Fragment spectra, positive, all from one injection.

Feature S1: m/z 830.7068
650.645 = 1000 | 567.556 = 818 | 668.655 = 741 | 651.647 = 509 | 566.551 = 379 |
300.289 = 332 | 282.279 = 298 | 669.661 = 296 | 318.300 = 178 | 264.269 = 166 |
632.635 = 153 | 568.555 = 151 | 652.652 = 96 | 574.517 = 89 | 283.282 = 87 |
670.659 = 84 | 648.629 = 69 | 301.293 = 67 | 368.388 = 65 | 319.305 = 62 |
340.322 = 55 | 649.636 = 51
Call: C48H96NO9+; most likely C48H95NO9 as [M+H]+. No structure assigned. Eluted at 9.0 min.
Peak assignments: 264.269 C18H34N+; 282.279 C18H36NO+; 300.289 C18H38NO2+; 318.300 C18H40NO3+; 340.322 C21H42NO2+; 368.388 C24H50NO+; 566.551 C36H72NO3+; 632.635 C42H82NO2+; 648.629 C42H82NO3+; 650.645 C42H84NO3+; 668.655 C42H86NO4+

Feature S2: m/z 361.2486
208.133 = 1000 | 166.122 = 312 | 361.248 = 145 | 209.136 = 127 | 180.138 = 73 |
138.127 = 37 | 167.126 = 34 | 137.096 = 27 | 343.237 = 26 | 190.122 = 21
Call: C21H33N2O3+; most likely C21H32N2O3 as [M+H]+. No structure assigned. Eluted at 5.4 min.
Peak assignments: 166.122 C10H16NO+; 180.138 C11H18NO+; 208.133 C12H18NO2+; 361.248 precursor
Ranked candidates for C21H32N2O3 [M+H]+: O=C(CN1CC2(CCCCC2)CC1=O)CN1CC2(CCCCC2)CC1=O (in silico): 0.13; not listed: 0.87

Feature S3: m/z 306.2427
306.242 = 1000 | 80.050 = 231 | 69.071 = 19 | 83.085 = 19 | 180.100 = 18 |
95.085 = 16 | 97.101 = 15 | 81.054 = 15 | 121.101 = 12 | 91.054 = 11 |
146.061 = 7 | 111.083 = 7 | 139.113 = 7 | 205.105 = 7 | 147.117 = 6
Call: Composition C19H32NO2+; not identified further. Eluted at 4.6 min.
Peak assignments: 80.050 C5H6N+; 83.085 C6H11+; 91.054 C7H7+; 95.085 C7H11+; 97.101 C7H13+; 121.101 C9H13+; 306.242 precursor

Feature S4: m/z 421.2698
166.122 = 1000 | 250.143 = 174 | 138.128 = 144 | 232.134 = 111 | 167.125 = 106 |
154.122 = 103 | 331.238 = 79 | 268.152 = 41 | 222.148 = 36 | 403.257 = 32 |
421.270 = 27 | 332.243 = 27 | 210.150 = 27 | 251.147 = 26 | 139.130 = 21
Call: Composition C23H37N2O5+; not identified further. Eluted at 4.7 min.
Peak assignments: 138.128 C9H16N+; 154.122 C9H16NO+; 166.122 C10H16NO+; 232.134 C14H18NO2+; 250.143 C14H20NO3+; 331.238 C20H31N2O2+ (loss of C3H6O3); 421.270 precursor

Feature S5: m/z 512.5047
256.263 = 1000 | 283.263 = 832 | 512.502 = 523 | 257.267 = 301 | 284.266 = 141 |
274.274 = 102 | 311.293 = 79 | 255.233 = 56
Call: Composition C32H66NO3+; not identified further. Eluted at 8.8 min.
Peak assignments: 256.263 C16H34NO+; 274.274 C16H36NO2+; 283.263 C18H35O2+; 311.293 C20H39O2+; 512.502 precursor

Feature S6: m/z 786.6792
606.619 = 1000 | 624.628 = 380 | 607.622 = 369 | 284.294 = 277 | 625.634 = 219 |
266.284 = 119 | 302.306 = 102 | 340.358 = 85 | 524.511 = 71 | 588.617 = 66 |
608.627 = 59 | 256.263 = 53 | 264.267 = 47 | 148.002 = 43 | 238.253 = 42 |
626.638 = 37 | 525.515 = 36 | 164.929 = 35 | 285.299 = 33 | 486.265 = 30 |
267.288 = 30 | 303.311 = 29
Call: C46H92NO8+; most likely C46H91NO8 as [M+H]+. No structure assigned. Likely class: Sphingolipids. Eluted at 8.4 min.
Peak assignments: 238.253 C16H32N+; 256.263 C16H34NO+; 264.267 C18H34N+; 266.284 C18H36N+; 284.294 C18H38NO+; 302.306 C18H40NO2+; 340.358 C22H46NO+; 606.619 C40H80NO2+; 624.628 C40H82NO3+

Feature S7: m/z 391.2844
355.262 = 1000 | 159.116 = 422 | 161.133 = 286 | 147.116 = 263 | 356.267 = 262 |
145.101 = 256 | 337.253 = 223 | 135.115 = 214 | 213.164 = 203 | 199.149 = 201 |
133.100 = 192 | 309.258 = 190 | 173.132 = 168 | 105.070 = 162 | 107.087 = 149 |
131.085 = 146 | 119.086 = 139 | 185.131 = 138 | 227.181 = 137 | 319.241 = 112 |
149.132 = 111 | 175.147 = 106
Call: C24H39O4+; most likely C24H38O4 as [M+H]+. No structure assigned. Likely class: Steroids and steroid derivatives. Eluted at 4.7 min.
Peak assignments: 105.070 C8H9+; 119.086 C9H11+; 131.085 C10H11+; 145.101 C11H13+; 147.116 C11H15+; 149.132 C11H17+; 159.116 C12H15+; 161.133 C12H17+; 173.132 C13H17+; 175.147 C13H19+; 185.131 C14H17+; 199.149 C15H19+; 213.164 C16H21+; 309.258 C23H33+ (loss of CH6O4); 319.241 C24H31+ (loss of H8O4); 337.253 C24H33O+ (loss of 3 H2O); 355.262 C24H35O2+ (loss of 2 H2O)
Ranked candidates: CC(CCC(=O)O)C1CCC2C3CC(=O)C4CC(O)CCC4(C)C3CCC12C as [M+H]+: 0.16; 3beta,7beta-Dihydroxychol-5-en-24-oic Acid, CC(CCC(=O)O)C1CCC2C3C(O)C=C4CC(O)CCC4(C)C3CCC12C as [M+H]+: 0.06; Muricholic acid, CC(CCC(=O)O)C1CCC2C3C(O)C(O)C4CC(O)CCC4(C)C3CCC12C as [M+H-H2O]+: 0.04; 12alpha-hydroxy-3-oxo-5beta-cholan-24-oate, CC(CCC(=O)O)C1CCC2C3CCC4CC(=O)CCC4(C)C3CC(O)C12C as [M+H]+: 0.04; not listed: 0.70

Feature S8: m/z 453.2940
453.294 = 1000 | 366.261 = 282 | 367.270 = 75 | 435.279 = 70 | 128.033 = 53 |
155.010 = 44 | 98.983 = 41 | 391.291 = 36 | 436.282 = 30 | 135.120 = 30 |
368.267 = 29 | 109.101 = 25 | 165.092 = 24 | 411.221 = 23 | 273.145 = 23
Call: C22H42N2NaO6+; most likely C22H42N2O6 as [M+Na]+. No structure assigned. Likely class: Carboxylic acids and derivatives. Eluted at 6.4 min.
Peak assignments: 109.101 C8H13+; 128.033 C3H7NNaO3+; 273.145 C12H21N2O5+; 366.261 C19H37NNaO4+ (loss of C3H5NO2); 391.291 C21H40N2NaO3+ (loss of CH2O3); 453.294 precursor
Ranked candidates for C22H42N2O6 [M+Na]+: N-3-hydroxy-13-methyl-hexadecanoyl glycyl-serine, CC(C)CCCCCCCCCCCC(O)CC(=O)NCC(=O)NC(CO)C(=O)O: 0.25; CCCCCCCCCCCCCCC(O)CC(=O)NCC(=O)NC(CO)C(=O)O (in silico): 0.06; CCCC(C)CCCCCCCCCC(O)CC(=O)NCC(=O)NC(CO)C(=O)O: 0.04; not listed: 0.65

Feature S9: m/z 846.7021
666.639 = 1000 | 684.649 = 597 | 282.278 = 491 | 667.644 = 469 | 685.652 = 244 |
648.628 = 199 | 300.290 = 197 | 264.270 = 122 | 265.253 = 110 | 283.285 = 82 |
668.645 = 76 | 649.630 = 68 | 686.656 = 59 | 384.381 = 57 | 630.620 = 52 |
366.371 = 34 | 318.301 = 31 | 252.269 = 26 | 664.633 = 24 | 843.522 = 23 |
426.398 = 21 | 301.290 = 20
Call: C48H96NO10+; most likely C48H95NO10 as [M+H]+. No structure assigned. Likely class: Sphingolipids. Eluted at 8.1 min.
Peak assignments: 265.253 C18H33O+; 282.278 C18H36NO+; 300.290 C18H38NO2+; 648.628 C42H82NO3+; 666.639 C42H84NO4+; 684.649 C42H86NO5+

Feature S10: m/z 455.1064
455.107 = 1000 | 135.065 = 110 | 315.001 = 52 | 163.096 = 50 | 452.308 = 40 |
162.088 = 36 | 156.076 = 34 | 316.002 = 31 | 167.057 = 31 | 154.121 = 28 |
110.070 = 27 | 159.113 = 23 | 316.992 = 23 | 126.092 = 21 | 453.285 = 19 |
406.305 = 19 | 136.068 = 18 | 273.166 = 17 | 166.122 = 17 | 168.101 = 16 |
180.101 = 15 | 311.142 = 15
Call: C21H24N2NaO4S2+; most likely C21H24N2O4S2 as [M+Na]+. No structure assigned. Likely class: Benzothiazines. Another ion of the same compound would help confirm this. Eluted at 4.4 min.
Peak assignments: 135.065 C5H11O4+; 159.113 C7H15N2O2+; 162.088 C8H13NNaO+; 163.096 C7H15O4+; 166.122 C10H16NO+; 167.057 C6H15OS2+; 168.101 C9H14NO2+; 180.101 C10H14NO2+; 315.001 C15H9NO3S2+•; 455.107 precursor

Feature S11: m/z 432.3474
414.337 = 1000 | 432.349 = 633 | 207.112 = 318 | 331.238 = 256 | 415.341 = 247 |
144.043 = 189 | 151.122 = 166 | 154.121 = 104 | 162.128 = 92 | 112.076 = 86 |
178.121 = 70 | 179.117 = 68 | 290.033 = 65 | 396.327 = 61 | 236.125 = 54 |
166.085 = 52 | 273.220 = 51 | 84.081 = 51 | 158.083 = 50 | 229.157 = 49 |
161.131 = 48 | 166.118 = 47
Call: Composition C27H46NO3+; not identified further. Eluted at 4.6 min.
Peak assignments: 84.081 C5H10N+; 112.076 C6H10NO+; 144.043 C9H6NO+; 161.131 C12H17+; 162.128 C11H16N+; 273.220 C19H29O+; 396.327 C27H42NO+ (loss of 2 H2O); 414.337 C27H44NO2+ (loss of H2O); 432.349 precursor

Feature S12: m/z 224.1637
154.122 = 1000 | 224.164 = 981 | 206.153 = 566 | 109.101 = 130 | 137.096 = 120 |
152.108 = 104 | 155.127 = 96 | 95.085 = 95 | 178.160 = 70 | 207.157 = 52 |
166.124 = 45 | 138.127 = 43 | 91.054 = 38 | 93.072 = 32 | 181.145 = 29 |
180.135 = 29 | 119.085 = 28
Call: C13H22NO2+; most likely C13H21NO2 as [M+H]+. No structure assigned. Eluted at 4.5 min.
Peak assignments: 95.085 C7H11+; 109.101 C8H13+; 137.096 C9H13O+ (loss of C4H9NO); 138.127 C9H16N+ (loss of C4H6O2); 154.122 C9H16NO+ (loss of C4H6O); 206.153 C13H20NO+ (loss of H2O); 224.164 precursor

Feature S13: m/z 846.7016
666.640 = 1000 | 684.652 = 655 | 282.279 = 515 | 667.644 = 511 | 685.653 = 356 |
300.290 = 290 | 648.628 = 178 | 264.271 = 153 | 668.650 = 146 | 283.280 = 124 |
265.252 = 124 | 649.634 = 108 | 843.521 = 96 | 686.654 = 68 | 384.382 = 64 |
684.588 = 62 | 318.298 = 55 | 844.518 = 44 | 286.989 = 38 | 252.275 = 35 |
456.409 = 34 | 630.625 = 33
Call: C48H96NO10+; most likely C48H95NO10 as [M+H]+. No structure assigned. Likely class: Sphingolipids. Eluted at 7.5 min.
Peak assignments: 265.252 C18H33O+; 282.279 C18H36NO+; 300.290 C18H38NO2+; 384.382 C24H50NO2+; 648.628 C42H82NO3+; 666.640 C42H84NO4+; 684.652 C42H86NO5+

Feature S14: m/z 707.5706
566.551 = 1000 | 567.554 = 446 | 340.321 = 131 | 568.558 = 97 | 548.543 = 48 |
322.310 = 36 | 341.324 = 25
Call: Lipid PE-Cer 36:0;O3 (C38H79N2O7P, [M+H]+); chains and positions are not fixed. Eluted at 8.1 min.
Peak assignments: 340.321 C21H42NO2+; 566.551 C36H72NO3+

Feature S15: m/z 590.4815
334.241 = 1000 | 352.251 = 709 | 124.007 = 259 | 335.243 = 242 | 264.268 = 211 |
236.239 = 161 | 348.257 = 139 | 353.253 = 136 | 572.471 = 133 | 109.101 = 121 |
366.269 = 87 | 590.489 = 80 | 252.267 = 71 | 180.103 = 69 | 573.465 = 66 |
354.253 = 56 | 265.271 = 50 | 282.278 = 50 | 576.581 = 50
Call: C33H68NO5S+; most likely C33H67NO5S as [M+H]+. No structure assigned. Likely class: Fatty Acyls. Eluted at 8.5 min.
Peak assignments: 109.101 C8H13+; 264.268 C18H34N+; 282.278 C18H36NO+; 334.241 C17H36NO3S+; 348.257 C18H38NO3S+; 352.251 C17H38NO4S+; 572.471 C33H66NO4S+ (loss of H2O)
Ranked candidates for C33H67NO5S [M+H]+: 2-(hexadecanoylamino)-3-hydroxyheptadecane-1-sulfonic acid, CCCCCCCCCCCCCCCC(=O)NC(CS(=O)(=O)O)C(O)CCCCCCCCCCCCCC: 0.30; not listed: 0.70

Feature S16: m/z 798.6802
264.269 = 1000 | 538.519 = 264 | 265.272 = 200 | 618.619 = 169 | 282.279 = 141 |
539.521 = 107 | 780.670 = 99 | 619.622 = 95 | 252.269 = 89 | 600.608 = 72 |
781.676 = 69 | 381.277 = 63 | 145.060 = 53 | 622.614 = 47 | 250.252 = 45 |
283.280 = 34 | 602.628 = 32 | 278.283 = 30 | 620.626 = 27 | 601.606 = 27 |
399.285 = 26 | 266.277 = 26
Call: Fragments are those of a hexosylceramide. Mass fits HexCer 18:1;O2/23:0, C47H91NO8, as [M+H]+. Eluted at 8.6 min.
Peak assignments: 250.252 C17H32N+; 252.269 C17H34N+; 264.269 C18H34N+; 282.279 C18H36NO+; 381.277 C26H37O2+; 538.519 C34H68NO3+; 600.608 C41H78NO+; 618.619 C41H80NO2+; 622.614 C40H80NO3+; 780.670 C47H90NO7+ (loss of H2O)

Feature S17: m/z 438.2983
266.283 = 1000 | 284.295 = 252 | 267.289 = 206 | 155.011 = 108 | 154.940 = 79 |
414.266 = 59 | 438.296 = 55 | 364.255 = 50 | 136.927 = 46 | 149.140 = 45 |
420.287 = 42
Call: Tentative: LPE O-16:1 (C21H44NO6P, [M+H]+). (ether lysophosphatidylethanolamine). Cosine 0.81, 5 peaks. Eluted at 6.6 min.
Peak assignments: 155.011 C3H8O5P+; 266.283 C18H36N+; 284.295 C18H38NO+; 420.287 C21H43NO5P+ (loss of H2O); 438.296 precursor

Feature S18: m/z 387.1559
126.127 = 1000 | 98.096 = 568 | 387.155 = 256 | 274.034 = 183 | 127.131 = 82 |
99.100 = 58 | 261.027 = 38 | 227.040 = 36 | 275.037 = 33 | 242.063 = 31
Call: C21H27N2OS2+; most likely C21H26N2OS2 as [M+H]+. No structure assigned. Likely class: Benzothiazines. Eluted at 4.5 min.
Peak assignments: 98.096 C6H12N+; 126.127 C8H16N+; 274.034 C14H12NOS2+; 387.155 precursor
Ranked candidates for C21H26N2OS2 [M+H]+: mesoridazine, CN1CCCCC1CCN1c2ccccc2Sc2ccc([S+](C)[O-])cc21: 0.30; CSc1ccc2c(c1)N(CCC1CCCCN1C)c1ccccc1[S+]2[O-]: 0.21; CSc1ccc2c(c1)N(CCC1CCCCN1C)c1ccc(O)cc1S2: 0.19; CSC1C=CC2=C(C1=O)N(CCC1CCCCN1C)c1ccccc1S2: 0.09; not listed: 0.21

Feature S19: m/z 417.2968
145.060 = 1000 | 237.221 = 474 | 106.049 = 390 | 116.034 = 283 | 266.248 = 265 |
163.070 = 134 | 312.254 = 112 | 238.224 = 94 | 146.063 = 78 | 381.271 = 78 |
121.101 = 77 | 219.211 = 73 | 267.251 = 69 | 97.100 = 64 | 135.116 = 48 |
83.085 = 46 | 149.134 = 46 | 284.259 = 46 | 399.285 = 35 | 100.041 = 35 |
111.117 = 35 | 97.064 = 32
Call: C21H41N2O6+; most likely C21H40N2O6 as [M+H]+. No structure assigned. Eluted at 6.2 min.
Peak assignments: 83.085 C6H11+; 97.100 C7H13+; 106.049 C3H8NO3+; 116.034 C4H6NO3+; 121.101 C9H13+; 135.116 C10H15+; 145.060 C5H9N2O3+; 219.211 C16H27+; 237.221 C16H29O+; 266.248 C17H32NO+; 284.259 C17H34NO2+; 312.254 C18H34NO3+
Ranked candidates for C21H40N2O6 [M+H]+: CCCCCCCCCCCCCC(O)CC(=O)NCC(=O)NC(CO)C(=O)O (in silico): 0.15; CC(C)CCCCCCCCCCC(O)CC(=O)NCC(=O)NC(CO)C(=O)O (in silico): 0.06; not listed: 0.79

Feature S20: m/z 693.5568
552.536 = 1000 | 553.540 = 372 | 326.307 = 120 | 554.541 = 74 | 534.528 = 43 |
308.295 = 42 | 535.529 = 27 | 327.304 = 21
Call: Lipid PE-Cer 35:0;O3 (C37H77N2O7P, [M+H]+); chains and positions are not fixed. Eluted at 6.4 min.
Peak assignments: 308.295 C20H38NO+; 552.536 C35H70NO3+

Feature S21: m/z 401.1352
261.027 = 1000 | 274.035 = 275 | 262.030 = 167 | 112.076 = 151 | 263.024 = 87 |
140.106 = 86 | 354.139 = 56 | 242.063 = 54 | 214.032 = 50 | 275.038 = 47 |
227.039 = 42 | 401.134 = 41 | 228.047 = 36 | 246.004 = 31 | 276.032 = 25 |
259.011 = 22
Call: C21H25N2O2S2+; most likely C21H24N2O2S2 as [M+H]+. No structure assigned. Likely class: Benzothiazines. Eluted at 5.4 min.
Peak assignments: 112.076 C6H10NO+; 140.106 C8H14NO+; 214.032 C12H8NOS+; 242.063 C14H12NOS+; 261.027 C13H11NOS2+•; 274.035 C14H12NOS2+; 401.134 precursor
Ranked candidates for C21H24N2O2S2 [M+H]+: CSc1ccc2c(c1)N(CCC1CCCC(=O)N1C)c1ccc(O)cc1S2 (in silico): 0.11; not listed: 0.89

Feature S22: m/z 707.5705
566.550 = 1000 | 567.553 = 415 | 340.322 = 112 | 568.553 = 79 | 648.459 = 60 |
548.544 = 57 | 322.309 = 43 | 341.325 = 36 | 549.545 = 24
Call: Lipid PE-Cer 36:0;O3 (C38H79N2O7P, [M+H]+); chains and positions are not fixed. Eluted at 8.6 min.
Peak assignments: 322.309 C21H40NO+; 340.322 C21H42NO2+; 566.550 C36H72NO3+

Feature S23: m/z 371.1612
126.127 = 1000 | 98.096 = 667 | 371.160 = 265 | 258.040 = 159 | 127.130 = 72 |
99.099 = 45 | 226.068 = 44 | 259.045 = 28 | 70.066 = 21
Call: Best structure, with high confidence: Thioridazine, CSc1ccc2c(c1)N(CCC1CCCCN1C)c1ccccc1S2 (C21H26N2S2, [M+H]+). Likely class: Benzothiazines. Eluted at 5.0 min.
Peak assignments: 98.096 C6H12N+; 126.127 C8H16N+; 226.068 C14H12NS+; 258.040 C14H12NS2+; 371.160 precursor
Ranked candidates for C21H26N2S2 [M+H]+: Thioridazine, CSc1ccc2c(c1)N(CCC1CCCCN1C)c1ccccc1S2: 0.90; not listed: 0.10

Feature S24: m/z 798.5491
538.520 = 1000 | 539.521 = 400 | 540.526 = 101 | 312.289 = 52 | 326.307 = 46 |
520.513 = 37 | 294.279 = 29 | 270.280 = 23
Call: C40H81NO12P+; most likely C40H80NO12P as [M+H]+. No structure assigned. Likely class: Sphingolipids. Eluted at 6.3 min.
Peak assignments: 312.289 C19H38NO2+; 538.520 C34H68NO3+

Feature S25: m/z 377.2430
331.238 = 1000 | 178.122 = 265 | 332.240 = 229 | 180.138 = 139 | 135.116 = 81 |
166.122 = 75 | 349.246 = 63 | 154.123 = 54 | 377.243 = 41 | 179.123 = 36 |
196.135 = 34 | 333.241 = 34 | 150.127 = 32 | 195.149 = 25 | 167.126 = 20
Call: C21H33N2O4+; most likely C21H32N2O4 as [M+H]+. No structure assigned. Eluted at 4.9 min.
Peak assignments: 135.116 C10H15+; 154.123 C9H16NO+; 166.122 C10H16NO+; 178.122 C11H16NO+; 180.138 C11H18NO+; 331.238 C20H31N2O2+ (loss of CH2O2); 349.246 C20H33N2O3+ (loss of CO); 377.243 precursor

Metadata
Organism or sample type: Homo sapiens
Instrument: maXis
Preparation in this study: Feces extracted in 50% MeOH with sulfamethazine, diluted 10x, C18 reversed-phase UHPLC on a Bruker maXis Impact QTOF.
Extract: 50% methanol
Method: C18 RP-UHPLC, Bruker maXis Impact
Treatment: with buffer
Material: feces
Clinical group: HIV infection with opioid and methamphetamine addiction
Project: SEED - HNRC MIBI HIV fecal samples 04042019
